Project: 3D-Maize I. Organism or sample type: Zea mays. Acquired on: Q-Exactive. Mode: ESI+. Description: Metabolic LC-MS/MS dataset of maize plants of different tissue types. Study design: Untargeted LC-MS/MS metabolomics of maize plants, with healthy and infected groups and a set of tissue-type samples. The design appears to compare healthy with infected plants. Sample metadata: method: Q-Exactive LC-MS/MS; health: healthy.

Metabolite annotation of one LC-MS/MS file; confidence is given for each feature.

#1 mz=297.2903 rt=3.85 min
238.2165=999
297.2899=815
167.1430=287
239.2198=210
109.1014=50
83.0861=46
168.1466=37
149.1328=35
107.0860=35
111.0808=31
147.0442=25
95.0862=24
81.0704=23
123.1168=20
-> Composition C18H37N2O+; not identified further.
Peak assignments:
  297.2899 precursor
  238.2165 C15H28NO+
  167.1430 C11H19O+
  109.1014 C8H13+
  83.0861 C6H11+

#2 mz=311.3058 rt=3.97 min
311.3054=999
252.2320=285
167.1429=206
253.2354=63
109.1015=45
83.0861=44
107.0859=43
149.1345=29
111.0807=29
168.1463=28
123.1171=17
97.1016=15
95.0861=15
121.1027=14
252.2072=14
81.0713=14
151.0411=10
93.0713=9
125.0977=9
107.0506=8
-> Composition C19H39N2O+; not identified further.
Peak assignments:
  311.3054 precursor
  252.2320 C16H30NO+
  167.1429 C11H19O+
  123.1171 C9H15+
  111.0807 C7H11O+
  109.1015 C8H13+
  107.0859 C8H11+
  97.1016 C7H13+
  95.0861 C7H11+
  83.0861 C6H11+

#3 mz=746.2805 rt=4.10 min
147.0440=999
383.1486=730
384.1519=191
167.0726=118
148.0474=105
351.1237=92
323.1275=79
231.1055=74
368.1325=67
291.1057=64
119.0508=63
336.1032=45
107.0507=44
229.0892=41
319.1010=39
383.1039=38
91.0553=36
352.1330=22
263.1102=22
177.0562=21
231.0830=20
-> Likely formula C40H40O13 ([M+NH4]+, ion C40H44NO13+).
Peak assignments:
  383.1486 C22H23O6+
  351.1237 C21H19O5+
  336.1032 C23H14NO2+
  323.1275 C20H19O4+
  167.0726 C12H9N+•
  147.0440 C9H7O2+
Possible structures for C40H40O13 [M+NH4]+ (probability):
  COc1cc(C2OC(c3cc(OC)c(O)c(OC)c3)C(COC(=O)C=Cc3ccc(O)cc3)C2COC(=O)C=Cc2ccc(O)cc2)cc(OC)c1O: 0.30
  COc1cc(C2OC(c3cc(OC)c(O)c(OC)c3)C(COC(=O)C=Cc3ccc(O)cc3)C2COC(=O)C=Cc2ccc(O)cc2)cc(CO)c1O: 0.07
  not listed: 0.63

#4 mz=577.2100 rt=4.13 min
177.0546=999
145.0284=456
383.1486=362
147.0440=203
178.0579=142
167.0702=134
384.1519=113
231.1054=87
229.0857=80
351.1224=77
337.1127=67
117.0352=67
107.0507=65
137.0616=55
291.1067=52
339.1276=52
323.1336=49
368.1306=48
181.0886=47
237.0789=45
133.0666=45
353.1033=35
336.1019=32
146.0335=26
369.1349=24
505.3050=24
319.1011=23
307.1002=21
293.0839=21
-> Composition C32H33O10+; not identified further.
Peak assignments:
  383.1486 C22H23O6+
  351.1224 C21H19O5+
  337.1127 C13H21O10+
  323.1336 C13H23O9+
  291.1067 C12H19O8+
  229.0857 C14H13O3+
  177.0546 C10H9O3+
  167.0702 C9H11O3+
  147.0440 C9H7O2+
  145.0284 C9H5O2+

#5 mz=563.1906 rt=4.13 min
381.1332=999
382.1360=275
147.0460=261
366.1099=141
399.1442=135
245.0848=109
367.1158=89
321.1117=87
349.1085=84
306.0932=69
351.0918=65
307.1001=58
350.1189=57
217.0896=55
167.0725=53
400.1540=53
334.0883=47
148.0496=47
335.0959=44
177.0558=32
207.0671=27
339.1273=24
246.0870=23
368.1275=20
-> Composition C31H31O10+; not identified further.
Peak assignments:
  399.1442 C22H23O7+
  381.1332 C22H21O6+
  366.1099 C21H18O6+•
  349.1085 C21H17O5+
  321.1117 C20H17O4+

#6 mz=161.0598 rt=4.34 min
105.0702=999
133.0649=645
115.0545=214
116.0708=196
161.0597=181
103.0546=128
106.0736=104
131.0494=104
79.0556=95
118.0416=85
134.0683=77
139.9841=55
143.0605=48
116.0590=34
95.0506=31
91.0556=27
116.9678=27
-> Composition C10H9O2+; not identified further. May be an in-source fragment.
Peak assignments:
  161.0597 precursor
  133.0649 C9H9O+
  131.0494 C9H7O+
  115.0545 C9H7+
  105.0702 C8H9+
  103.0546 C8H7+

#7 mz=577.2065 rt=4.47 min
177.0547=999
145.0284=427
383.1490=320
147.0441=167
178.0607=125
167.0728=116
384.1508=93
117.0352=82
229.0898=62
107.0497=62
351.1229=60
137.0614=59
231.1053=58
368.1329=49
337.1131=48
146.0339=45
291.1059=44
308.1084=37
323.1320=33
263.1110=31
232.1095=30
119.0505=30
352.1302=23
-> Composition C32H33O10+; not identified further.
Peak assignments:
  383.1490 C22H23O6+
  351.1229 C21H19O5+
  337.1131 C13H21O10+
  177.0547 C10H9O3+
  147.0441 C9H7O2+
  145.0284 C9H5O2+
  107.0497 C7H7O+

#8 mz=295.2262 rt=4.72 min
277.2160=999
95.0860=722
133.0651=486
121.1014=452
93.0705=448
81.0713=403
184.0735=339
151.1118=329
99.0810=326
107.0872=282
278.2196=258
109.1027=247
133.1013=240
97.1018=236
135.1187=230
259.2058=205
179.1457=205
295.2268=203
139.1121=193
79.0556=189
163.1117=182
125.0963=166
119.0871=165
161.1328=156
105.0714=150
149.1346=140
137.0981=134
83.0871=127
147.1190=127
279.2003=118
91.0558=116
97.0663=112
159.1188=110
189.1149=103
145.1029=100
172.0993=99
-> [M+H]+ of C18H30O3. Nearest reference: FA 18:3;O; the fit is partial. Only the carbons, unsaturation and extra oxygens of the chain are known. Belongs to fatty acid.
Peak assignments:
  295.2268 precursor
  277.2160 C18H29O2+
  259.2058 C18H27O+
  163.1117 C11H15O+
  161.1328 C12H17+
  151.1118 C10H15O+
  139.1121 C9H15O+
  133.1013 C10H13+
  121.1014 C9H13+
  99.0810 C6H11O+
  97.1018 C7H13+
  95.0860 C7H11+
  93.0705 C7H9+

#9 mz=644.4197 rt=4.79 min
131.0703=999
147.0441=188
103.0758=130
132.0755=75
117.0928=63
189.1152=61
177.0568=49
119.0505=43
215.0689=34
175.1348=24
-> Likely formula C30H58O13 ([M+NH4]+, ion C30H62NO13+).
Peak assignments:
  147.0441 C9H7O2+
  131.0703 C6H11O3+
  119.0505 C8H7O+
  103.0758 C5H11O2+

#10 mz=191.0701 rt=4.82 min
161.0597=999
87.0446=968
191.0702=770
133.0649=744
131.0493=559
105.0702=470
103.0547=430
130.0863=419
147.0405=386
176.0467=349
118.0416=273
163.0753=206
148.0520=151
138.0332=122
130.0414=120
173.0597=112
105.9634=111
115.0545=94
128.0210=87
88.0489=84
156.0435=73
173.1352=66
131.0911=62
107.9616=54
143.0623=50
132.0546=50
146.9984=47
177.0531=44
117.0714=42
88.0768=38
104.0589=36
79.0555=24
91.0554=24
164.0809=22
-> Composition C11H11O3+; not identified further.
Peak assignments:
  191.0702 precursor
  176.0467 C10H8O3+•
  173.0597 C11H9O2+
  163.0753 C10H11O2+
  161.0597 C10H9O2+
  148.0520 C9H8O2+•
  133.0649 C9H9O+
  131.0493 C9H7O+
  130.0414 C9H6O+•
  118.0416 C8H6O+•
  115.0545 C9H7+
  105.0702 C8H9+
  103.0547 C8H7+
  87.0446 C4H7O2+

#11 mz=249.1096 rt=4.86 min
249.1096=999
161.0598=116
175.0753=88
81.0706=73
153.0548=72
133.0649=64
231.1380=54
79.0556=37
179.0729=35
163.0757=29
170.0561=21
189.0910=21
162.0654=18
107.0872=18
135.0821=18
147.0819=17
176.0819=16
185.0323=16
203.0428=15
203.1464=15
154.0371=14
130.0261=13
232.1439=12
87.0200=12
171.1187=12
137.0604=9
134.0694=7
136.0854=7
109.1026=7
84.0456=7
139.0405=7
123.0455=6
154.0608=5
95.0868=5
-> Composition C12H18NaO4+; not identified further.
Peak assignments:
  249.1096 precursor
  189.0910 C12H13O2+
  175.0753 C11H11O2+
  163.0757 C10H11O2+
  161.0598 C10H9O2+
  153.0548 C8H9O3+
  147.0819 C10H11O+
  137.0604 C8H9O2+
  133.0649 C9H9O+
  95.0868 C7H11+
  81.0706 C6H9+

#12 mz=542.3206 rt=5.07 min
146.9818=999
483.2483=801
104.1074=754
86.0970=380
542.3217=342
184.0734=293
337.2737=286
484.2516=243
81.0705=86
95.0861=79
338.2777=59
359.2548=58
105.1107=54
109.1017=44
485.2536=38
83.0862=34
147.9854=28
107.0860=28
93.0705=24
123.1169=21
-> Composition C26H50NNaO7P+; not identified further.
Peak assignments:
  542.3217 precursor
  483.2483 C23H41NaO7P+
  359.2548 C21H36NaO3+
  146.9818 C2H5NaO4P+
  109.1017 C8H13+
  104.1074 C5H14NO+
  95.0861 C7H11+
  86.0970 C5H12N+
  81.0705 C6H9+

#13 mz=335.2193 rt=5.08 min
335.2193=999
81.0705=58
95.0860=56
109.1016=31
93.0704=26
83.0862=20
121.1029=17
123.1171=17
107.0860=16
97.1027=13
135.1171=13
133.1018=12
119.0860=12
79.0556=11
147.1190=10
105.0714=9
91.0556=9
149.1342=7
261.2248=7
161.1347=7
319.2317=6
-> Likely formula C18H32O4 ([M+Na]+, ion C18H32NaO4+).
Peak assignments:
  335.2193 precursor
  135.1171 C10H15+
  133.1018 C10H13+
  123.1171 C9H15+
  119.0860 C9H11+
  109.1016 C8H13+
  107.0860 C8H11+
  95.0860 C7H11+
  93.0704 C7H9+
  83.0862 C6H11+
  81.0705 C6H9+

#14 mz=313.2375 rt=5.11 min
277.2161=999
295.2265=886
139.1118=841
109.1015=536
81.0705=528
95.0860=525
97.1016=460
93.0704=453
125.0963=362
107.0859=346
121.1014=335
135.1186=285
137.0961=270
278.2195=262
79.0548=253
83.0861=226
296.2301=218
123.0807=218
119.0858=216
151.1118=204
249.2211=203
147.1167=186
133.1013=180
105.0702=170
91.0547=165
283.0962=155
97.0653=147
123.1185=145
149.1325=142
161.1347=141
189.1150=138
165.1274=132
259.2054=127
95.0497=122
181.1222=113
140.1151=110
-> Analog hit: FA 18:2;O3 | [M+H-H2O]+ | delta +2.0157 | +H2. Ion formula C18H33O4+. The formula is firmer than the structure.
Peak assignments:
  295.2265 C18H31O3+
  277.2161 C18H29O2+
  259.2054 C18H27O+
  165.1274 C11H17O+
  151.1118 C10H15O+
  149.1325 C11H17+
  147.1167 C11H15+
  139.1118 C9H15O+
  137.0961 C9H13O+
  133.1013 C10H13+
  125.0963 C8H13O+
  123.0807 C8H11O+
  121.1014 C9H13+
  119.0858 C9H11+
  109.1015 C8H13+
  107.0859 C8H11+
  105.0702 C8H9+
  97.1016 C7H13+
  97.0653 C6H9O+
  95.0860 C7H11+
  95.0497 C6H7O+
  93.0704 C7H9+
  91.0547 C7H7+
  83.0861 C6H11+
  81.0705 C6H9+
  79.0548 C6H7+

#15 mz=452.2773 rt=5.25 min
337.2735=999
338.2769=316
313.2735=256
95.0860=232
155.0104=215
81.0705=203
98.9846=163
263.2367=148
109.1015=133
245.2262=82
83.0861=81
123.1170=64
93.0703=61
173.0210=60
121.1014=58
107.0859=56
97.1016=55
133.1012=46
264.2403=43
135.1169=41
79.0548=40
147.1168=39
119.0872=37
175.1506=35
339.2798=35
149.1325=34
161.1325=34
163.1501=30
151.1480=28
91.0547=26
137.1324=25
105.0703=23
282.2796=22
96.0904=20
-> Composition C21H43NO7P+; not identified further. Likely class: Glycerophospholipids.
Peak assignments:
  313.2735 C19H37O3+
  263.2367 C18H31O+
  245.2262 C18H29+
  173.0210 C3H10O6P+
  155.0104 C3H8O5P+
  135.1169 C10H15+
  133.1012 C10H13+
  123.1170 C9H15+
  121.1014 C9H13+
  109.1015 C8H13+
  107.0859 C8H11+
  98.9846 H4O4P+
  97.1016 C7H13+
  95.0860 C7H11+
  93.0703 C7H9+
  83.0861 C6H11+
  81.0705 C6H9+
  79.0548 C6H7+

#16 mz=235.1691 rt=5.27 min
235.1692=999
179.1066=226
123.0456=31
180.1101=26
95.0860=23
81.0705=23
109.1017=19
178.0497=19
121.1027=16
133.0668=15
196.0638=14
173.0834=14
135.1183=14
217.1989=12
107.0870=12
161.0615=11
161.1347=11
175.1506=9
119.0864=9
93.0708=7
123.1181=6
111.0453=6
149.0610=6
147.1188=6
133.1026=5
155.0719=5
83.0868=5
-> Likely formula C15H22O2 ([M+H]+, ion C15H23O2+).
Peak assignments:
  235.1692 precursor
  179.1066 C11H15O2+
  109.1017 C8H13+
  95.0860 C7H11+
  81.0705 C6H9+
Possible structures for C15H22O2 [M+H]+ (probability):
  CCc1ccc(C(=O)OC(CC)C(C)C)cc1: 0.19
  not listed: 0.81

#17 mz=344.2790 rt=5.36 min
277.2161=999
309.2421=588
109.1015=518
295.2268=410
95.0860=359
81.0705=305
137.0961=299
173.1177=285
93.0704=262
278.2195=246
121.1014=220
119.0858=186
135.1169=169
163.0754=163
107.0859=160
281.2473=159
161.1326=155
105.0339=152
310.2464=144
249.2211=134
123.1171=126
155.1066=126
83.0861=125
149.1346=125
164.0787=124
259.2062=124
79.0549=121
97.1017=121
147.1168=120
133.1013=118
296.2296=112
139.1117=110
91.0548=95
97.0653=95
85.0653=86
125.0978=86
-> Likely formula C19H34O4 ([M+NH4]+, ion C19H38NO4+). Likely class: Fatty Acyls.
Peak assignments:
  309.2421 C19H33O3+
  295.2268 C18H31O3+
  281.2473 C18H33O2+
  277.2161 C18H29O2+
  259.2062 C18H27O+
  249.2211 C17H29O+
  173.1177 C9H17O3+
  163.0754 C10H11O2+
  161.1326 C12H17+
  155.1066 C9H15O2+
  147.1168 C11H15+
  139.1117 C9H15O+
  137.0961 C9H13O+
  135.1169 C10H15+
  133.1013 C10H13+
  123.1171 C9H15+
  121.1014 C9H13+
  119.0858 C9H11+
  109.1015 C8H13+
  107.0859 C8H11+
  105.0339 C7H5O+
  97.1017 C7H13+
  97.0653 C6H9O+
  95.0860 C7H11+
  93.0704 C7H9+
  91.0548 C7H7+
  85.0653 C5H9O+
  83.0861 C6H11+
  81.0705 C6H9+
  79.0549 C6H7+

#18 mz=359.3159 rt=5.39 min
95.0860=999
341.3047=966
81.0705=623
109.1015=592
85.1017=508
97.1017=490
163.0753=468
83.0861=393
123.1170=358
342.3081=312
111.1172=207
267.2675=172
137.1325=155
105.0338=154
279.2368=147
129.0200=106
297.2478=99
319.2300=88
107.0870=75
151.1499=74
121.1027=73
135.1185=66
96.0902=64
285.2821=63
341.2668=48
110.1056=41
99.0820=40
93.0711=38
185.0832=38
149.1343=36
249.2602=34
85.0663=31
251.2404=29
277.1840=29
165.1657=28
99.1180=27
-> Tentative: MG 18:0 (C21H42O4, [M+H]+).
Peak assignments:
  341.3047 C21H41O3+
  137.1325 C10H17+
  123.1170 C9H15+
  111.1172 C8H15+
  109.1015 C8H13+
  99.1180 C7H15+
  97.1017 C7H13+
  95.0860 C7H11+
  85.1017 C6H13+
  83.0861 C6H11+
  81.0705 C6H9+
